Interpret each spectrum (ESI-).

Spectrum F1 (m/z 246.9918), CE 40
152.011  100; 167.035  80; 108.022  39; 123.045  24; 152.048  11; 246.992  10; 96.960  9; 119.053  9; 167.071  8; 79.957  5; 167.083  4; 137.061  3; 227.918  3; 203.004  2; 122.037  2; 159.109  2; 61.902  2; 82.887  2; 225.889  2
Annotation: Ion C8H7O7S-, likely [M-H]- of C8H8O7S; structure open. Likely class: Benzene and substituted derivatives. (p = 0.98). RT = 7.6 min.
Annotated peaks: 96.960 HO4S- (loss of C8H6O3); 108.022 C6H4O2-•; 123.045 C7H7O2- (loss of CO5S); 152.011 C7H4O4-•; 167.035 C8H7O4- (loss of SO3); 246.992 C8H7O7S- (precursor)
Chance of each structure for C8H8O7S [M-H]-: 19% vanillic acid sulfateacid lactone, COc1cc(C(=O)O)ccc1OS(=O)(=O)O; 16% 4-methoxy-3-(sulfooxy)benzoic acid, COc1ccc(C(=O)O)cc1OS(=O)(=O)O; 65% something else

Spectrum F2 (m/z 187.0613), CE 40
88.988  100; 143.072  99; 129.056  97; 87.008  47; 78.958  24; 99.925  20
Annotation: Ion C8H11O5-, likely [M-H]- of C8H12O5; structure open. (p = 0.96). RT = 7.3 min.
Annotated peaks: 87.008 C3H3O3- (loss of C5H8O2); 88.988 C2HO4- (loss of C6H10O); 129.056 C6H9O3- (loss of C2H2O2); 143.072 C7H11O3- (loss of CO2)

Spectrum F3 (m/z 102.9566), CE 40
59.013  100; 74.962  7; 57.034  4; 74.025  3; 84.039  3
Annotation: No confident match or formula. RT = 7.2 min

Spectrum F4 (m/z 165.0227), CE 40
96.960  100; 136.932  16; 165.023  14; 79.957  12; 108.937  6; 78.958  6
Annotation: Ion C5H9O4S-, likely [M-H]- of C5H10O4S; structure open. (p = 0.98). RT = 7.2 min.
Annotated peaks: 96.960 HO4S- (loss of C5H8); 165.023 C5H9O4S- (precursor)
Chance of each structure for C5H10O4S [M-H]-: 8% 3-methylbut-3-enyl hydrogen sulfate, C=C(C)CCOS(=O)(=O)O (in silico); 5% pent-3-enyl hydrogen sulfate, CC=CCCOS(=O)(=O)O (in silico); 87% something else

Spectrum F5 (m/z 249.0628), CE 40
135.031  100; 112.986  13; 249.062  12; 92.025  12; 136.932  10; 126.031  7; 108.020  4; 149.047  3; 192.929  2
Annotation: Ion C10H9N4O4-, likely [M-H]- of C10H10N4O4; structure open. (p = 0.96). RT = 6.9 min.
Annotated peaks: 92.025 C4H2N3- (loss of C6H7NO4); 126.031 C4H4N3O2- (loss of C6H5NO2); 135.031 C5H3N4O- (loss of C5H6O3); 249.062 C10H9N4O4- (precursor)

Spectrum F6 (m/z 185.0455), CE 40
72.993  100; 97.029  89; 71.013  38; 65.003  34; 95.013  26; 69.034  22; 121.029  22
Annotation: Composition C8H9O5-; not identified further. (p = 0.95). RT = 6.7 min.
Annotated peaks: 65.003 C4HO- (loss of C4H8O4); 69.034 C4H5O- (loss of C4H4O4); 71.013 C3H3O2- (loss of C5H6O3); 72.993 C2HO3- (loss of C6H8O2); 95.013 C5H3O2- (loss of C3H6O3); 97.029 C5H5O2- (loss of C3H4O3); 121.029 C7H5O2- (loss of CH2O2 + H2O)
Chance of each structure for C8H10O5 [M-H]-: 4% 4-(2-hydroxyethoxycarbonyl)penta-2,4-dienoic acid, C=C(C=CC(=O)O)C(=O)OCCO; 3% O=C1C(CO)=CC(O)C2(CO)OC12; 3% CC1OC(=O)C(O)C=CCOC1=O (in silico); 90% something else

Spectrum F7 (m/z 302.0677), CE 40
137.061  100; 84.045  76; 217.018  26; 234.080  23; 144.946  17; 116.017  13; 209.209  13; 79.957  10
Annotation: Composition C10H17NNaO6S-; not identified further. Likely class: Carboxylic acids and derivatives. This ion alone may not settle the call. (p = 0.91). RT = 7.2 min.
Annotated peaks: 84.045 C4H6NO-; 116.017 C4H6NOS- (loss of C6H11NaO5); 137.061 C8H9O2- (loss of C2H8NNaO4S); 217.018 C8H9O5S- (loss of C2H8NNaO); 234.080 C9H16NO4S- (loss of CHNaO2)

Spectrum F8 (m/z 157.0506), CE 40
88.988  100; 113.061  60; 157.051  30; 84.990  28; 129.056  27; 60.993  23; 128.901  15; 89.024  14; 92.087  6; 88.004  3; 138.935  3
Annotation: Ion C7H9O4-, likely [M-H]- of C7H10O4; structure open. (p = 0.93). RT = 7.6 min.
Annotated peaks: 60.993 CHO3- (loss of C6H8O); 88.988 C2HO4- (loss of C5H8); 89.024 C3H5O3- (loss of C4H4O); 113.061 C6H9O2- (loss of CO2); 129.056 C6H9O3- (loss of CO); 157.051 C7H9O4- (precursor)

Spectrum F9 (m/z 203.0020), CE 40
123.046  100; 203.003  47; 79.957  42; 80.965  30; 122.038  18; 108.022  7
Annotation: Ion C7H7O5S-, likely [M-H]- of C7H8O5S; structure open. Likely class: Organic sulfuric acids and derivatives. (p = 0.98). RT = 6.9 min.
Annotated peaks: 80.965 HO3S- (loss of C7H6O2); 122.038 C7H6O2-•; 123.046 C7H7O2- (loss of SO3); 203.003 C7H7O5S- (precursor)

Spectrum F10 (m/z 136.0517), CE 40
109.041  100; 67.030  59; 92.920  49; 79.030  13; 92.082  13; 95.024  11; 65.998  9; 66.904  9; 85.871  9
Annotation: Composition C6H6N3O-; not identified further. (p = 0.96). RT = 7.1 min.
Annotated peaks: 65.998 C3NO- (loss of C3H6N2); 67.030 C3H3N2- (loss of C3H3NO); 79.030 C4H3N2- (loss of C2H3NO); 95.024 C4H3N2O- (loss of C2H3N); 109.041 C5H5N2O- (loss of HCN)

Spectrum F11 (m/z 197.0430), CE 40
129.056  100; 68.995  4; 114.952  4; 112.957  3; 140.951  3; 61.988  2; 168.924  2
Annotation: Composition C7H10NaO5-; not identified further. This ion alone may not settle the call. (p = 0.90). RT = 6.8 min.
Annotated peaks: 68.995 CH2NaO2- (loss of C6H8O3); 129.056 C6H9O3- (loss of CHNaO2)

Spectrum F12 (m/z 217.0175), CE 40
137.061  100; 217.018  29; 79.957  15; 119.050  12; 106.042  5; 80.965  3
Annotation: Composition C8H9O5S-; not identified further. Likely class: Organic sulfuric acids and derivatives. (p = 0.95). RT = 7.3 min.
Annotated peaks: 119.050 C8H7O- (loss of H2O4S); 137.061 C8H9O2- (loss of SO3); 217.018 C8H9O5S- (precursor)

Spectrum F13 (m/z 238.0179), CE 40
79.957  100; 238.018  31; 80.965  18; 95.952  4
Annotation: Ion C10H8NO4S-, likely [M-H]- of C10H9NO4S; structure open. (p = 1.00). RT = 7.4 min.
Annotated peaks: 80.965 HO3S- (loss of C10H7NO); 238.018 C10H8NO4S- (precursor)

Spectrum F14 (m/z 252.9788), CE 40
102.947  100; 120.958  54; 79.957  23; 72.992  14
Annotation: Composition C8H6NaO6S-; not identified further. Likely class: Organic sulfuric acids and derivatives. This ion alone may not settle the call. (p = 0.98). RT = 7.5 min.
Annotated peaks: 72.992 C2HO3- (loss of C6H5NaO3S); 102.947 NaO3S- (loss of C8H6O3)

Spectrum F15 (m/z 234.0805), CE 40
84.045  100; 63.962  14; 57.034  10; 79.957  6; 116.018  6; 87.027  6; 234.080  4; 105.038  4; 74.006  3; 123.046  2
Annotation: Composition C9H16NO4S-; not identified further. (p = 1.00). RT = 7.2 min.
Annotated peaks: 57.034 C3H5O- (loss of C6H11NO3S); 84.045 C4H6NO- (loss of C5H10O3S); 87.027 C4H7S- (loss of C5H9NO4); 116.018 C4H6NOS- (loss of C5H10O3); 234.080 C9H16NO4S- (precursor)

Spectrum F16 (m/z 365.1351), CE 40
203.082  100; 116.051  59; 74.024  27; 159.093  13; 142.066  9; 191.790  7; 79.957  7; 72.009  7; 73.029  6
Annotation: Ion C17H21N2O7-, likely [M-H]- of C17H22N2O7; structure open. (p = 0.92). RT = 7.5 min.
Annotated peaks: 72.009 C2H2NO2-; 73.029 C3H5O2-; 74.024 C2H4NO2-; 116.051 C8H6N-; 142.066 C10H8N-; 159.093 C10H11N2-; 203.082 C11H11N2O2- (loss of C6H10O5)
Chance of each structure for C17H22N2O7 [M-H]-: 7% 1-beta-D-Glucopyranosyl-L-tryptophan, NC(Cc1cn(C2OC(CO)C(O)C(O)C2O)c2ccccc12)C(=O)O; 5% N-(1-Deoxy-1-fructosyl)tryptophan, O=C(O)C(Cc1c[nH]c2ccccc12)NCC1(O)OC(CO)C(O)C1O; 5% NC(Cc1c[nH]c2ccccc12)C(=O)OCC1OC(O)C(O)C(O)C1O; 3% NC(Cc1c[nH]c2ccccc12)C(=O)OCC1OC(O)(CO)C(O)C1O; 3% NC(Cc1c[nH]c2ccccc12)C(=O)OC1C(O)OC(CO)C(O)C1O; 77% something else

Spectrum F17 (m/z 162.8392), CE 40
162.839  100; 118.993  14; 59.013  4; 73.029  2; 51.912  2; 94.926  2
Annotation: Unknown. RT = 6.8 min

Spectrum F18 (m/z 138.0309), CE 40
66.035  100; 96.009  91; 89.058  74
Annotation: Composition C5H4N3O2-; not identified further. (p = 0.96). RT = 7.6 min.
Annotated peaks: 66.035 C4H4N- (loss of CN2O2); 96.009 C4H2NO2- (loss of CH2N2)

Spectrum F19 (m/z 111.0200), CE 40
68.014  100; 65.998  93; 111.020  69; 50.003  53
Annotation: Composition C4H3N2O2-; not identified further. (p = 1.00). RT = 6.6 min.
Annotated peaks: 50.003 C3N- (loss of CH3NO2); 65.998 C3NO- (loss of CH3NO); 68.014 C3H2NO- (loss of HNCO); 111.020 C4H3N2O2- (precursor)

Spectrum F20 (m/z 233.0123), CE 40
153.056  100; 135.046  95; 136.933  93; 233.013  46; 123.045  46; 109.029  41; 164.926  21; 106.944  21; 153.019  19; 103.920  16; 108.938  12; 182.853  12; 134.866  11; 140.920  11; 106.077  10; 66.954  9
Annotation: Ion C8H9O6S-, likely [M-H]- of C8H10O6S; structure open. (p = 0.97). RT = 7.2 min.
Annotated peaks: 109.029 C6H5O2- (loss of C2H4O4S); 123.045 C7H7O2- (loss of CH2O4S); 135.046 C8H7O2- (loss of H2O4S); 153.019 C7H5O4- (loss of CH4O2S); 153.056 C8H9O3- (loss of SO3); 233.013 C8H9O6S- (precursor)

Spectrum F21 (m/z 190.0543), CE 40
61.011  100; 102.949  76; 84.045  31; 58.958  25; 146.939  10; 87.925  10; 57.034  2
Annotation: Composition C7H12NO3S-; not identified further. Likely class: Carboxylic acids and derivatives. (p = 0.99). RT = 7.4 min.
Annotated peaks: 61.011 C2H5S- (loss of C5H7NO3); 84.045 C4H6NO- (loss of C3H6O2S)

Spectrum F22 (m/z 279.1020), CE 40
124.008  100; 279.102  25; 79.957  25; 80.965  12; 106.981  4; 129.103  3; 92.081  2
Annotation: Ion C10H19N2O5S-, likely [M-H]- of C10H20N2O5S; structure open. (p = 0.92). RT = 7.2 min.
Annotated peaks: 80.965 HO3S- (loss of C10H18N2O2); 124.008 C2H6NO3S- (loss of C8H13NO2); 279.102 C10H19N2O5S- (precursor)

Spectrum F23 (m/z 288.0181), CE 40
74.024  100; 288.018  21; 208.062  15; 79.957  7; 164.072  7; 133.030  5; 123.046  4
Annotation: Ion C10H10NO7S-, likely [M-H]- of C10H11NO7S; structure open. Likely class: Carboxylic acids and derivatives. (p = 0.99). RT = 6.9 min.
Annotated peaks: 74.024 C2H4NO2-; 133.030 C8H5O2- (loss of C2H5NO5S); 164.072 C9H10NO2- (loss of CO5S); 208.062 C10H10NO4- (loss of SO3); 288.018 C10H10NO7S- (precursor)
Chance of each structure for C10H11NO7S [M-H]-: 17% O=C(O)CNC(=O)Cc1ccc(OS(=O)(=O)O)cc1 (in silico); 83% something else

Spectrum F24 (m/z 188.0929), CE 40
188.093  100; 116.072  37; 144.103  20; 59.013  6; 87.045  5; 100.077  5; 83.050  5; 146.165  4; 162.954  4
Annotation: Ion C8H14NO4-, likely [M-H]- of C8H15NO4; structure open. Likely class: Carboxylic acids and derivatives. (p = 0.96). RT = 7.6 min.
Annotated peaks: 59.013 C2H3O2- (loss of C6H11NO2); 83.050 C5H7O- (loss of C3H7NO3); 87.045 C4H7O2- (loss of C4H7NO2); 100.077 C5H10NO- (loss of C3H4O3); 116.072 C5H10NO2- (loss of C3H4O2); 144.103 C7H14NO2- (loss of CO2); 188.093 C8H14NO4- (precursor)
Chance of each structure for C8H15NO4 [M-H]-: 44% N-Lactoyl-valine (N-Lac-Val), CC(O)C(=O)NC(C(=O)O)C(C)C; 56% something else

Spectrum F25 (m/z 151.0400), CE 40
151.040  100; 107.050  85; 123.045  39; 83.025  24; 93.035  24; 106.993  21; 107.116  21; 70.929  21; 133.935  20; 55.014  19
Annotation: Ion C8H7O3-, likely [M-H]- of C8H8O3; structure open. (p = 0.98). RT = 7.5 min.
Annotated peaks: 93.035 C6H5O- (loss of C2H2O2); 107.050 C7H7O- (loss of CO2); 123.045 C7H7O2- (loss of CO); 151.040 C8H7O3- (precursor)
Chance of each structure for C8H8O3 [M-H]-: 30% P-Anisic acid, COc1ccc(C(=O)O)cc1; 6% 4-hydroxyphenylacetic acid, O=C(O)Cc1ccc(O)cc1; 64% something else

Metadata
Organism: Canis lupus familiaris
Acquired on: Thermo Q Exactive Orbitrap
Material: serum
Sample metadata: chromatography: Reversed phase; ACE Excel 2 C18-PFP (100 x 2.1mm, 2um)
Title: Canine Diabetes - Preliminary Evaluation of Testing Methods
